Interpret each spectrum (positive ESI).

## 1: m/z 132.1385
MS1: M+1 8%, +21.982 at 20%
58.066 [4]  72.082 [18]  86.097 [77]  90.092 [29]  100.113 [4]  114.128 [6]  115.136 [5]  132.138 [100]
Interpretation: The ion is C7H18NO+. Eluted at 293 s.
Peaks: 132.138 C7H18NO+ precursor; 114.128 C7H16N+ loss of H2O; 100.113 C6H14N+ loss of CH4O; 90.092 C4H12NO+ loss of C3H6; 86.097 C5H12N+ loss of C2H6O; 72.082 C4H10N+ loss of C3H8O; 58.066 C3H8N+ loss of C4H10O

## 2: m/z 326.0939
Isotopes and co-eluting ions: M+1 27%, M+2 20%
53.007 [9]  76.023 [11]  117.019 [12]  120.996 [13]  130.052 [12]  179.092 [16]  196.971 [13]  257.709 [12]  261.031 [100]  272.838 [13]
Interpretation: Unassigned. Eluted at 287 s.

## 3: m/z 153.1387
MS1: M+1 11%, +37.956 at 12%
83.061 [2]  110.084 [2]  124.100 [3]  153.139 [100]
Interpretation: The ion is C9H17N2+. Eluted at 293 s.
Peaks: 153.139 C9H17N2+ precursor; 83.061 C4H7N2+ loss of C5H10

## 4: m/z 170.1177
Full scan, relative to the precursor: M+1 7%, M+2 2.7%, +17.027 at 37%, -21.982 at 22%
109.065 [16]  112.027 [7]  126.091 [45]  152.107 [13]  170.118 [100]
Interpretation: The ion is C9H16NO2+. Eluted at 300 s.
Peaks: 170.118 C9H16NO2+ precursor; 152.107 C9H14NO+ loss of H2O; 126.091 C7H12NO+ loss of C2H4O; 109.065 C7H9O+ loss of C2H7NO

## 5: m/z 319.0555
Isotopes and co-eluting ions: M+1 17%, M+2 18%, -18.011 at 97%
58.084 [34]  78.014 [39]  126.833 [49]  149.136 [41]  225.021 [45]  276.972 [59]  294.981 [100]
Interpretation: No confident match or formula. Eluted at 287 s.

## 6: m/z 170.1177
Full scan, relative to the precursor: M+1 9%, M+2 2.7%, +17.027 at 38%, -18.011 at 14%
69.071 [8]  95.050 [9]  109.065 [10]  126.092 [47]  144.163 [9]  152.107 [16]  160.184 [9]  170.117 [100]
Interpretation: The ion is C9H16NO2+. Eluted at 291 s.
Peaks: 170.117 C9H16NO2+ precursor; 152.107 C9H14NO+ loss of H2O; 126.092 C7H12NO+ loss of C2H4O; 109.065 C7H9O+ loss of C2H7NO; 95.050 C6H7O+ loss of C3H9NO; 69.071 C5H9+ loss of C4H7NO2

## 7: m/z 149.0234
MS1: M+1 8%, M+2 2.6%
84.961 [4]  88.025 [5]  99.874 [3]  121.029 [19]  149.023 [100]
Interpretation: The ion is C8H5O3+. Eluted at 286 s.
Peaks: 149.023 C8H5O3+ precursor; 121.029 C7H5O2+ loss of CO

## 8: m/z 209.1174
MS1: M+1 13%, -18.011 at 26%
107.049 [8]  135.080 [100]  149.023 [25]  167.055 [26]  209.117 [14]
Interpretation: The ion is C12H17O3+. May be an in-source fragment. Eluted at 286 s.
Peaks: 209.117 C12H17O3+ precursor; 135.080 C9H11O+ loss of C3H6O2; 107.049 C7H7O+ loss of C5H10O2

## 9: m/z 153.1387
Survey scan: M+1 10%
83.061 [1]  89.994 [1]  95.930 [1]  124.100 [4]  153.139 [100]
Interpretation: The ion is C9H17N2+. Eluted at 284 s.
Peaks: 153.139 C9H17N2+ precursor; 83.061 C4H7N2+ loss of C5H10

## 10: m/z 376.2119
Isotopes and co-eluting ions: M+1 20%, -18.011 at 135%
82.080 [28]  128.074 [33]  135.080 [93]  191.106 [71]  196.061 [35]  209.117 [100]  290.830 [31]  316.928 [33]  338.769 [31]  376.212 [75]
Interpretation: The ion is C21H30NO5+. Eluted at 294 s.
Peaks: 376.212 C21H30NO5+ precursor; 209.117 C12H17O3+ loss of C9H13NO2; 196.061 C9H10NO4+ loss of C12H20O; 191.106 C12H15O2+ loss of C9H15NO3; 135.080 C9H11O+

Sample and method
Organism: Homo sapiens
MS platform: Thermo Scientific Q Exactive Orbitrap
Study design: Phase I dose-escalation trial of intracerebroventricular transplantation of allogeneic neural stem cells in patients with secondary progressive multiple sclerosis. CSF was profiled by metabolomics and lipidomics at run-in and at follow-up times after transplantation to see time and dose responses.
Run details: method: lipidomics positive mode; material: cerebrospinal fluid; clinical group: secondary progressive multiple sclerosis; treatment: intracerebroventricular transplantation of allogeneic neural stem cells; time: 1 month after transplantation
Dataset: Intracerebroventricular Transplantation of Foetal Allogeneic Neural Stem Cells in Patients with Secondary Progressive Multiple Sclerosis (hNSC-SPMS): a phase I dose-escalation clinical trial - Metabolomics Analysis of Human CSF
